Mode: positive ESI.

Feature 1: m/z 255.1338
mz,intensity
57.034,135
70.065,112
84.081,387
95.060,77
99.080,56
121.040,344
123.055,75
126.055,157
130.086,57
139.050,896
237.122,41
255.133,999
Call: Main product ions: 139.050 C6H7N2O2+, 121.040 C6H5N2O+, 84.081 C5H10N+. C12H19N2O4+; most likely C12H18N2O4 as [M+H]+. No structure assigned. It comes off at 1.1 min.

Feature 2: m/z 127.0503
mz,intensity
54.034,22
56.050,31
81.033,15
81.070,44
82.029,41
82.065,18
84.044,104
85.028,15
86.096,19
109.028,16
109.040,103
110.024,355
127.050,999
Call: [M+H]+, C5H6N2O2, Cc1cnc(O)nc1O, Thymine [level 2]. (Organoheterocyclic compounds / Diazines). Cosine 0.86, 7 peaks. It comes off at 1.2 min.

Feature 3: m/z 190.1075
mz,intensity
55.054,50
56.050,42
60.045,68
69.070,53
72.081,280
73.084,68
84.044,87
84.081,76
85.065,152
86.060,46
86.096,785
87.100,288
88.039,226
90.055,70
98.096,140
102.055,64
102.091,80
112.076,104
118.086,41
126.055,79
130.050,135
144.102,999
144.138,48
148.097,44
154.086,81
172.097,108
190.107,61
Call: The ion is C8H16NO4+. Likely class: Carboxylic acids and derivatives. It comes off at 1.2 min.

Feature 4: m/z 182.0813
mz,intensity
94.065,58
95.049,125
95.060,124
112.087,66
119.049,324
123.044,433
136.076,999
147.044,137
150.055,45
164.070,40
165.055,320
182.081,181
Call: C9H11NO3, [M+H]+: Tyrosine or an isomer (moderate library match). NC(Cc1ccc(O)cc1)C(=O)O. Belongs to Organic acids and derivatives > Carboxylic acids and derivatives. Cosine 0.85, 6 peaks. It comes off at 1.2 min.

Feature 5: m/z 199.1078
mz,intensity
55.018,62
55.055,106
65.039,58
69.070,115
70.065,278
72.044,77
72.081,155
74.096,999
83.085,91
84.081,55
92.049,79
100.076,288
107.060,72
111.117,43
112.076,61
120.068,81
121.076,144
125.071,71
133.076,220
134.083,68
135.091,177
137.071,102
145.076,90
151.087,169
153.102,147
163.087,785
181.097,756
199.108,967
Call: C9H15N2O3+; most likely C9H14N2O3 as [M+H]+. No structure assigned. It comes off at 1.2 min.
Structure candidates for C9H14N2O3 [M+H]+, most likely first: 2-Methyl-3-(2',3',4'-trihydroxybutyl)pyrazine, Cc1nccnc1CC(O)C(O)CO, p=0.19; OCCc1cnc(CCO)c(CO)n1 (in silico), p=0.04; 4-(6-methylpyrazin-2-yl)butane-1,2,3-triol, Cc1cncc(CC(O)C(O)CO)n1, p=0.03; not listed, p=0.74

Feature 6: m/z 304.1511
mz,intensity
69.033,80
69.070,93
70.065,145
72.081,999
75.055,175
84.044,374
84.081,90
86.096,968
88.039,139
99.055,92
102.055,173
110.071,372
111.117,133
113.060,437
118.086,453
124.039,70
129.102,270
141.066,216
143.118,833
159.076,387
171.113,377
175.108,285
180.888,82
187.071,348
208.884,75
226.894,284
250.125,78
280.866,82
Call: C12H22N3O6+; most likely C12H21N3O6 as [M+H]+. No structure assigned. It comes off at 1.2 min.
Structure candidates for C12H21N3O6 [M+H]+, most likely first: Gly-Ile-Asp, CCC(C)C(NC(=O)CN)C(=O)NC(CC(=O)O)C(=O)O, p=0.09; Gly-Leu-Asp, CC(C)CC(NC(=O)CN)C(=O)NC(CC(=O)O)C(=O)O, p=0.04; not listed, p=0.87

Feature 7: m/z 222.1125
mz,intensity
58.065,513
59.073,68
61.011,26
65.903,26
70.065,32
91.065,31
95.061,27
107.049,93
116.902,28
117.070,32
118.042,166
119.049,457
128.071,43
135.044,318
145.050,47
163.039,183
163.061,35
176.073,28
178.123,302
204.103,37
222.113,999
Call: The ion is C12H16NO3+. It comes off at 1.3 min.

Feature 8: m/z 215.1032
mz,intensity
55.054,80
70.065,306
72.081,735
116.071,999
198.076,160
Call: Main product ions: 198.076 C9H12NO4+, 116.071 C5H10NO2+, 72.081 C4H10N+, 70.065 C4H8N+, 55.054 C4H7+. C9H15N2O4+; most likely C9H14N2O4 as [M+H]+. No structure assigned. Likely class: Carboxylic acids and derivatives. It comes off at 1.3 min.
Structure candidates for C9H14N2O4 [M+H]+, most likely first: NC(=O)CCC(=O)N1CCCC1C(=O)O (in silico), p=0.18; not listed, p=0.82

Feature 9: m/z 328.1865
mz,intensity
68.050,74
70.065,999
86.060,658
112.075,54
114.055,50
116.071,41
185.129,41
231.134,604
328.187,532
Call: C15H26N3O5+; most likely C15H25N3O5 as [M+H]+. No structure assigned. Likely class: Carboxylic acids and derivatives. It comes off at 1.3 min.
Structure candidates for C15H25N3O5 [M+H]+, most likely first: CC(C)C(NC(=O)C1CC(O)CN1C(=O)C1CCCN1)C(=O)O (in silico), p=0.20; not listed, p=0.80

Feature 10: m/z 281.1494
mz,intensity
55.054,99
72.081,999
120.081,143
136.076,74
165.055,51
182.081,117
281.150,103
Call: Assigned ions: 182.081 C9H12NO3+, 165.055 C9H9O3+, 136.076 C8H10NO+, 72.081 C4H10N+, 55.054 C4H7+. C14H20N2O4, seen as [M+H]+. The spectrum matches Val-Tyr, CC(C)C(N)C(=O)NC(Cc1ccc(O)cc1)C(=O)O (MSI level 2). Isomers are not excluded. Belongs to Carboxylic acids and derivatives. It comes off at 1.4 min.

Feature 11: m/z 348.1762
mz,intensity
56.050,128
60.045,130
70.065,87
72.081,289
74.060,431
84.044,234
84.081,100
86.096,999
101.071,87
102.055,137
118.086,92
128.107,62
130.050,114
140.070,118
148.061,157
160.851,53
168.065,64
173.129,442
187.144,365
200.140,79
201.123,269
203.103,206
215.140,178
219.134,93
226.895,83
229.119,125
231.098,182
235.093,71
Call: C14H26N3O7+; most likely C14H25N3O7 as [M+H]+. No structure assigned. Likely class: Polypeptides. It comes off at 1.4 min.

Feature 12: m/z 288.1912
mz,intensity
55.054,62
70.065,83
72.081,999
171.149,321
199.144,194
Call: C13H26N3O4+; most likely C13H25N3O4 as [M+H]+. No structure assigned. Likely class: Polypeptides. It comes off at 1.4 min.
Structure candidates for C13H25N3O4 [M+H]+, most likely first: Val-Val-Ala, CC(NC(=O)C(NC(=O)C(N)C(C)C)C(C)C)C(=O)O, p=0.27; Val-Ala-Val, CC(NC(=O)C(N)C(C)C)C(=O)NC(C(=O)O)C(C)C, p=0.07; not listed, p=0.66

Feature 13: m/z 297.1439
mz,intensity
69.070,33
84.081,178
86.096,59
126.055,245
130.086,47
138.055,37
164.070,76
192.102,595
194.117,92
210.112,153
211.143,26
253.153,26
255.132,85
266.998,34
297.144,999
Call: C14H21N2O5+; most likely C14H20N2O5 as [M+H]+. No structure assigned. Likely class: Carboxylic acids and derivatives. It comes off at 1.5 min.
Structure candidates for C14H20N2O5 [M+H]+, most likely first: CC(=O)NC(CCCCn1cc(O)c(=O)cc1C)C(=O)O (in silico), p=0.07; CC(=O)NC(CCCCn1ccc(=O)c(O)c1C)C(=O)O (in silico), p=0.05; CC(=O)NC(CCCCNCC(=O)c1ccco1)C(=O)O (in silico), p=0.04; not listed, p=0.84

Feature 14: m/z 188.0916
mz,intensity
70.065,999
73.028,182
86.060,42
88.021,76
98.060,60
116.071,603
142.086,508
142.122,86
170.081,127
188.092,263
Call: Fragment formulas: 142.086 C7H12NO2+, 116.071 C5H10NO2+, 70.065 C4H8N+. C8H14NO4+; most likely C8H13NO4 as [M+H]+. No structure assigned. Likely class: Carboxylic acids and derivatives. It comes off at 1.5 min.
Structure candidates for C8H13NO4 [M+H]+, most likely first: 3-hydroxypropionyl proline, O=C(O)C1CCCN1C(=O)CCO (in silico), p=0.12; not listed, p=0.88

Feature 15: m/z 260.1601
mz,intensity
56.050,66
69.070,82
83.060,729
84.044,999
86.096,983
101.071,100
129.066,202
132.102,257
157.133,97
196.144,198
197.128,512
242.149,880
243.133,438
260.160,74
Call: Fragments: 243.133 C11H19N2O4+, 242.149 C11H20N3O3+, 197.128 C10H17N2O2+, 86.096 C5H12N+, 84.044 C4H6NO+, 83.060 C4H7N2+. C11H22N3O4+; most likely C11H21N3O4 as [M+H]+. No structure assigned. Likely class: Carboxylic acids and derivatives. It comes off at 1.5 min.
Structure candidates for C11H21N3O4 [M+H]+, most likely first: Gln-Ile, CCC(C)C(NC(=O)C(N)CCC(N)=O)C(=O)O, p=0.10; Gln-Leu, CC(C)CC(NC(=O)C(N)CCC(N)=O)C(=O)O, p=0.06; not listed, p=0.84

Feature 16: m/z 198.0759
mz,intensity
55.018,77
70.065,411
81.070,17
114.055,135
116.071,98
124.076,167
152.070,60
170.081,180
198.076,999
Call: Main product ions: 170.081 C8H12NO3+, 124.076 C7H10NO+, 70.065 C4H8N+. The ion is C9H12NO4+. Likely class: Carboxylic acids and derivatives. It comes off at 1.5 min.

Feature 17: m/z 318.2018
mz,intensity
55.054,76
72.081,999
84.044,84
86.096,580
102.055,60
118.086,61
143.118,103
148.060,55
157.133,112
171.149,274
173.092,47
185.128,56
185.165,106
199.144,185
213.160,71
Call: C14H28N3O5+; most likely C14H27N3O5 as [M+H]+. No structure assigned. Likely class: Polypeptides. It comes off at 1.6 min.

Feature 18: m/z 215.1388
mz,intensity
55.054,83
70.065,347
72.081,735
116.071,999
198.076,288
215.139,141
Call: The ion is C10H19N2O3+. Likely class: Carboxylic acids and derivatives. It comes off at 1.6 min.

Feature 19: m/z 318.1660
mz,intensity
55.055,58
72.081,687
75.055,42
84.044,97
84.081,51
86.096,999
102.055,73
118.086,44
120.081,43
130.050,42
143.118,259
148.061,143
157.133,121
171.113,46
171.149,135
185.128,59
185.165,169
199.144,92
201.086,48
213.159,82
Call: Fragment formulas: 185.165 C10H21N2O+, 171.149 C9H19N2O+, 148.061 C5H10NO4+, 143.118 C7H15N2O+, 86.096 C5H12N+, 72.081 C4H10N+. C13H24N3O6+; most likely C13H23N3O6 as [M+H]+. No structure assigned. It comes off at 1.6 min.
Structure candidates for C13H23N3O6 [M+H]+, most likely first: Ala-Val-Glu, CC(N)C(=O)NC(C(=O)NC(CCC(=O)O)C(=O)O)C(C)C, p=0.09; Val-Ala-Glu, CC(NC(=O)C(N)C(C)C)C(=O)NC(CCC(=O)O)C(=O)O, p=0.07; Gly-Ile-Glu, CCC(C)C(NC(=O)CN)C(=O)NC(CCC(=O)O)C(=O)O, p=0.03; not listed, p=0.81

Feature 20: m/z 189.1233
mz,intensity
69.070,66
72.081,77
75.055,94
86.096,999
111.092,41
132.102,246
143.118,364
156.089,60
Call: C8H17N2O3+; most likely C8H16N2O3 as [M+H]+. No structure assigned. Likely class: Carboxylic acids and derivatives. It comes off at 1.7 min.
Structure candidates for C8H16N2O3 [M+H]+, most likely first: Gly-Ile, CCC(C)C(NC(=O)CN)C(=O)O, p=0.16; Gly-Leu, CC(C)CC(NC(=O)CN)C(=O)O, p=0.12; not listed, p=0.72

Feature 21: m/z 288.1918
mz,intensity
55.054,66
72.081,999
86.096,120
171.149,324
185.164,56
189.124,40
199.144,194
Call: C13H26N3O4+; most likely C13H25N3O4 as [M+H]+. No structure assigned. Likely class: Polypeptides. It comes off at 1.8 min.
Structure candidates for C13H25N3O4 [M+H]+, most likely first: Val-Val-Ala, CC(NC(=O)C(NC(=O)C(N)C(C)C)C(C)C)C(=O)O, p=0.27; Val-Ala-Val, CC(NC(=O)C(N)C(C)C)C(=O)NC(C(=O)O)C(C)C, p=0.07; not listed, p=0.66

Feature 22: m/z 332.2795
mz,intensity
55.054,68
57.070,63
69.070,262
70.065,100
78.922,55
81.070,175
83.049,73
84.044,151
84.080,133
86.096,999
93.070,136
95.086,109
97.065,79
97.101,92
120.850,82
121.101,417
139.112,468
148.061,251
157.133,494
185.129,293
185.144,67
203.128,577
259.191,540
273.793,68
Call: Fragment formulas: 259.191 C14H27O4+, 203.128 C10H19O4+. The ion is C18H38NO4+. Likely class: Fatty Acyls. It comes off at 1.8 min.

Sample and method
Sample origin: Mus musculus
MS platform: Q Exactive
Study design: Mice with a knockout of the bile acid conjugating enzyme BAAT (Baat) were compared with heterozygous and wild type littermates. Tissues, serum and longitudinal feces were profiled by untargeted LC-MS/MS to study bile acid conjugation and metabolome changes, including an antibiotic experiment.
Genotype: wild type
Material: feces
Extract: 70% methanol
Study: BAAT knockout mouse metabolome
MassIVE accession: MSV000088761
